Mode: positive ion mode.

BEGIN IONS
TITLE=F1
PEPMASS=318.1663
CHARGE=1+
70.0653 117 C4H8N+
72.0808 446 C4H10N+
84.0445 151 C4H6NO+
86.0964 999 C5H12N+
132.0768 114 C4H10N3O2+
143.1186 143 C7H15N2O+
148.0606 112 C5H10NO4+
185.1654 157 C10H21N2O+
201.1230 114 C9H17N2O3+
213.1608 121 C11H21N2O2+
END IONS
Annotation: Ion C13H24N3O6+, likely [M+H]+ of C13H23N3O6; structure open. RT 0.7 min.

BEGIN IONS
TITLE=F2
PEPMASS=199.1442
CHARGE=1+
55.0546 103 C4H7+
69.0700 142 C5H9+
74.0964 225 C4H12N+
79.0543 81 C6H7+
81.0698 88 C6H9+
83.0855 87 C6H11+
93.0699 97 C7H9+
95.0855 69 C7H11+
100.0757 999 C5H10NO+ loss of C5H9NO
121.1011 80 C9H13+ loss of CH6N2O2
END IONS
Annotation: Ion formula C10H19N2O2+; adduct and structure open. RT 0.7 min.

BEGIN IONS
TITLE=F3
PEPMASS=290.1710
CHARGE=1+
60.0447 212 C2H6NO+
74.0602 184 C3H8NO+
86.0965 999 C5H12N+
131.0816 258 C5H11N2O2+
132.1021 155 C6H14NO2+
159.0766 247 C6H11N2O3+
173.1293 137 C8H17N2O2+
177.0872 192 C6H13N2O4+
201.1236 155 C9H17N2O3+ loss of C3H7NO2
267.0592 130
END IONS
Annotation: Ion C12H24N3O5+, likely [M+H]+ of C12H23N3O5; structure open. Likely class: Carboxylic acids and derivatives. RT 0.8 min.
Possible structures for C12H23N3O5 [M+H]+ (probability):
0.14 Gly-Thr-Leu, CC(C)CC(NC(=O)C(NC(=O)CN)C(C)O)C(=O)O
0.03 Gly-Thr-Ile, CCC(C)C(NC(=O)C(NC(=O)CN)C(C)O)C(=O)O
0.83 other

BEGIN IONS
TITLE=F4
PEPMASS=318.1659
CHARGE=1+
72.0808 149 C4H10N+
84.0446 150 C4H6NO+
86.0964 999 C5H12N+
88.0395 133 C3H6NO2+
132.1019 458 C6H14NO2+
141.0662 500 C6H9N2O2+
159.0765 575 C6H11N2O3+
187.0718 529 C7H11N2O4+
201.1236 145 C9H17N2O3+
247.1294 161 C10H19N2O5+ loss of C3H5NO
END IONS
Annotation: Ion C13H24N3O6+, likely [M+H]+ of C13H23N3O6; structure open. RT 1.2 min.
Possible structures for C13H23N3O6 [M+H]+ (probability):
0.09 Glu-Gly-Ile, CCC(C)C(NC(=O)CNC(=O)C(N)CCC(=O)O)C(=O)O
0.04 Glu-Gly-Leu, CC(C)CC(NC(=O)CNC(=O)C(N)CCC(=O)O)C(=O)O
0.04 Gly-Glu-Ile, CCC(C)C(NC(=O)C(CCC(=O)O)NC(=O)CN)C(=O)O
0.03 Gly-Glu-Leu, CC(C)CC(NC(=O)C(CCC(=O)O)NC(=O)CN)C(=O)O
0.80 other

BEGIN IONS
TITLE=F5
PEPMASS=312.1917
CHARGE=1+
69.0699 39
72.0809 52 C4H10N+
83.0603 75 C4H7N2+
93.0446 41 C5H5N2+
95.0604 121 C5H7N2+
110.0713 616 C5H8N3+
156.0768 96 C6H10N3O2+
221.1647 83
266.1863 357 C14H24N3O2+ loss of CH2O2
312.1915 999 C15H26N3O4+ precursor
END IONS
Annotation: Level 3: related to the [M+H]+ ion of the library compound, CCCCCCCCC(=O)NC(Cc1c[nH]cn1)C(=O)O, with +O (+15.9949 Da). Ion C15H26N3O4+, neutral C15H25N3O4. Suggests an extra oxygen (hydroxylated or oxidized form). The scaffold is a hypothesis. RT 1.2 min.

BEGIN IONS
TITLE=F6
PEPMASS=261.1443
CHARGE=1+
56.9651 120
81.0698 126
84.0443 684 C4H6NO+
86.0964 999 C5H12N+
95.0854 123
130.0499 129 C5H8NO3+
131.0015 111
132.1020 653 C6H14NO2+
149.0121 133
198.1130 127 C10H16NO3+ loss of CH5NO2
END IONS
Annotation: Tentative: gamma-Glutamylleucine (C11H20N2O5, [M+H]+), OC(=O)C(N)CCC(=O)NC(CC(C)C)C(=O)O, or a close isomer. RT 1.5 min.

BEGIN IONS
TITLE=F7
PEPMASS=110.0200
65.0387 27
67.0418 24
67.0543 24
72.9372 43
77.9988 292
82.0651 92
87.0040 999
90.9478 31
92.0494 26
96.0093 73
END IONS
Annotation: No annotation. RT 1.6 min.

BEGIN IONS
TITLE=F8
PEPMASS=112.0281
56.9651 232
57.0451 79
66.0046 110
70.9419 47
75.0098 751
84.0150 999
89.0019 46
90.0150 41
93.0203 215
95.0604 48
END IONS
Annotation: No confident match or formula. RT 1.6 min.

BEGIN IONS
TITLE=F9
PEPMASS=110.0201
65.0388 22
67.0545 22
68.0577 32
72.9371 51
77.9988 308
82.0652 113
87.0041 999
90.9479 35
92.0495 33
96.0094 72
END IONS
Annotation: Not annotated. RT 1.9 min.

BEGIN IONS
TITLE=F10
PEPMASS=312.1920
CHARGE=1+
83.0605 64 C4H7N2+
95.0604 109 C5H7N2+
107.0606 42 C6H7N2+
110.0714 390 C5H8N3+
133.0760 48 C8H9N2+
156.0771 52 C6H10N3O2+
221.1649 205 C13H21N2O+ loss of C2H5NO3
248.1758 110 C14H22N3O+ loss of CH2O2 + H2O
266.1866 299 C14H24N3O2+ loss of CH2O2
312.1919 999 C15H26N3O4+ precursor
END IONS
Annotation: Ion C15H26N3O4+, likely [M+H]+ of C15H25N3O4; structure open. RT 2.0 min.
Possible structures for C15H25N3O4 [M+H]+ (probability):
0.29 CCCCCC1OC(O)CC1n1cnc(CC(N)C(=O)O)c1
0.04 O=C(CCCCCCCCO)NC(Cc1cnc[nH]1)C(=O)O (in silico)
0.67 other

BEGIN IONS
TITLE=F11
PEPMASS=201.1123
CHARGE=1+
57.0338 131 C3H5O+
67.0544 129 C5H7+
79.0543 135 C6H7+
81.0700 999 C6H9+
109.0648 135 C7H9O+ loss of C3H8O3
127.0755 117 C7H11O2+ loss of C3H6O2
131.9742 102
170.9768 112
182.9766 124
201.1091 104
END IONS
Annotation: Ion formula C10H17O4+; adduct and structure open. RT 2.0 min.

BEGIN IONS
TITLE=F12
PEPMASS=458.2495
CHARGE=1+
70.0653 999 C4H8N+
72.0808 187 C4H10N+
84.0444 207 C4H6NO+
84.0809 399 C5H10N+
86.0965 251 C5H12N+
95.0604 146 C5H7N2+
110.0714 842 C5H8N3+
129.1023 204 C6H13N2O+
136.0758 314 C8H10NO+
458.2497 919 C21H36N3O8+ precursor
END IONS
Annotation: Tentative composition C21H36N3O8+. RT 2.1 min.

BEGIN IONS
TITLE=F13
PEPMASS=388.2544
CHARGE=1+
70.0652 352
72.0809 144
84.0808 224
86.0965 260
89.0597 999 C4H9O2+
128.0706 208
129.1023 126
133.0860 589 C6H13O3+
177.1122 195 C8H17O4+
371.2275 502 C16H35O9+ loss of NH3
END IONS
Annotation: Ion formula C16H38NO9+; adduct and structure open. RT 2.2 min.

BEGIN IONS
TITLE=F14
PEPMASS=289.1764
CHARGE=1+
56.0498 316 C3H6N+
67.0544 243 C5H7+
69.0700 121 C5H9+
91.0543 112 C7H7+
109.1013 241 C8H13+
137.0962 161 C9H13O+
154.1227 999 C9H16NO+
228.1596 193 C12H22NO3+ loss of CH3NO2
246.1701 440 C12H24NO4+ loss of HNCO
271.1655 234 C13H23N2O4+ loss of H2O
END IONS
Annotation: Ion C13H25N2O5+, likely [M+H]+ of C13H24N2O5; structure open. RT 2.3 min.

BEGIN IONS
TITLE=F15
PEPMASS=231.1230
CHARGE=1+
55.0546 500 C4H7+
57.0338 151 C3H5O+
69.0700 237 C5H9+
72.0809 135
83.0855 999 C6H11+
111.0805 332 C7H11O+
157.0860 341 C8H13O3+ loss of C3H6O2
175.0966 442 C8H15O4+ loss of C3H4O
213.1120 203 C11H17O4+ loss of H2O
231.1223 585 C11H19O5+ precursor
END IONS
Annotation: Ion formula C11H19O5+; adduct and structure open. RT 2.3 min.
Possible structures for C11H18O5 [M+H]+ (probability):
0.24 8-(oxiran-2-ylmethoxy)-8-oxooctanoic acid, O=C(O)CCCCCCC(=O)OCC1CO1
0.03 O=C1CCCCCCC(=O)OC(CO)CO1 (in silico)
0.73 other

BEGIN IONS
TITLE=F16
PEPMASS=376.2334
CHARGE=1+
70.0652 241 C4H8N+
72.0808 241 C4H10N+
84.0808 160 C5H10N+
86.0965 313 C5H12N+
238.1802 999 C14H24NO2+
256.1907 481 C14H26NO3+
312.2168 124 C17H30NO4+ loss of CH2O2 + H2O
330.2274 887 C17H32NO5+ loss of CH2O2
358.2227 278 C18H32NO6+ loss of H2O
376.2326 831 C18H34NO7+ precursor
END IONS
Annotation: Formula C18H33NO7 ([M+H]+), rings plus double bonds: 3. No structure assigned. RT 2.3 min.

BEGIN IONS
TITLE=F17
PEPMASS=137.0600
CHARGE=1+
67.0544 147 C5H7+ loss of C3H2O2
79.0543 454 C6H7+ loss of C2H2O2
81.0336 893 C5H5O+ loss of C3H4O
81.0700 454 C6H9+ loss of C2O2
91.0543 255 C7H7+ loss of CH2O2
94.0400 196
109.0649 293 C7H9O+ loss of CO
110.0350 342
119.0354 260
137.0595 999 C8H9O2+ precursor
END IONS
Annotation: Ion formula C8H9O2+; adduct and structure open. RT 2.3 min.

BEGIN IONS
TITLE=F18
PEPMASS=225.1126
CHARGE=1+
57.0338 161 C3H5O+
79.0543 344 C6H7+
81.0699 363 C6H9+
85.0284 281 C4H5O2+
105.0699 390 C8H9+
109.0648 999 C7H9O+
123.0804 269 C8H11O+
133.0649 180 C9H9O+ loss of C3H8O3
151.0754 289 C9H11O2+ loss of C3H6O2
225.1112 425 C12H17O4+ precursor
END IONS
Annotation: Ion formula C12H17O4+; adduct and structure open. RT 2.3 min.

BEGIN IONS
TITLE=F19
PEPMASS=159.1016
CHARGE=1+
55.9347 89
57.0338 433 C3H5O+
57.0702 999 C4H9+
85.0285 92 C4H5O2+ loss of C4H10O
85.0648 343 C5H9O+ loss of C3H6O2
95.0856 79 C7H11+ loss of CH2O2 + H2O
103.0754 306 C5H11O2+ loss of C3H4O
128.9508 74
131.0856 71
159.1017 492 C8H15O3+ precursor
END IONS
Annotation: Ion formula C8H15O3+; adduct and structure open. RT 2.3 min.
Possible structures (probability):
0.18 3-oxopropyl 3-methylbutanoate, CC(C)CC(=O)OCCC=O as [M+H]+
0.07 3-(3-methylbutyryl)-glycerol, CC(C)CC(=O)OCC(O)CO as [M+H-H2O]+
0.05 pentanoic acid 2,3-dihydroxy-propyl ester, CCCCC(=O)OCC(O)CO as [M+H-H2O]+
0.70 other

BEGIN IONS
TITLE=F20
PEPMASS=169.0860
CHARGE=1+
57.0702 188
67.0544 244 C5H7+
79.0543 723 C6H7+ loss of C3H6O3
81.0336 531 C5H5O+ loss of C4H8O2
81.0699 601 C6H9+ loss of C3H4O3
91.0543 203 C7H7+ loss of C2H6O3
95.0492 519 C6H7O+ loss of C3H6O2
109.0649 831 C7H9O+ loss of C2H4O2
123.0804 212 C8H11O+ loss of CH2O2
137.0598 999 C8H9O2+ loss of CH4O
END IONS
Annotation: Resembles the [M+H]+ spectrum of Terrein (CCCC1CC(=O)C(=O)C1=O, m/z 155.0703); the precursor differs by +CH2. Ion C9H13O3+, neutral C9H12O3. The link is tentative. RT 2.3 min.

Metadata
Organism: Mus musculus
Instrument: Q Exactive
Preparation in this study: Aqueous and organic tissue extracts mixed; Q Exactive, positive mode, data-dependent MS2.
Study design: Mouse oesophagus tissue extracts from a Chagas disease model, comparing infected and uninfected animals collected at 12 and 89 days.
Material: oesophagus tissue
Method: Q Exactive, positive mode, ddMS2
Extract: aqueous and organic extracts mixed
Study: Mice GIMap Oesophagus Positive
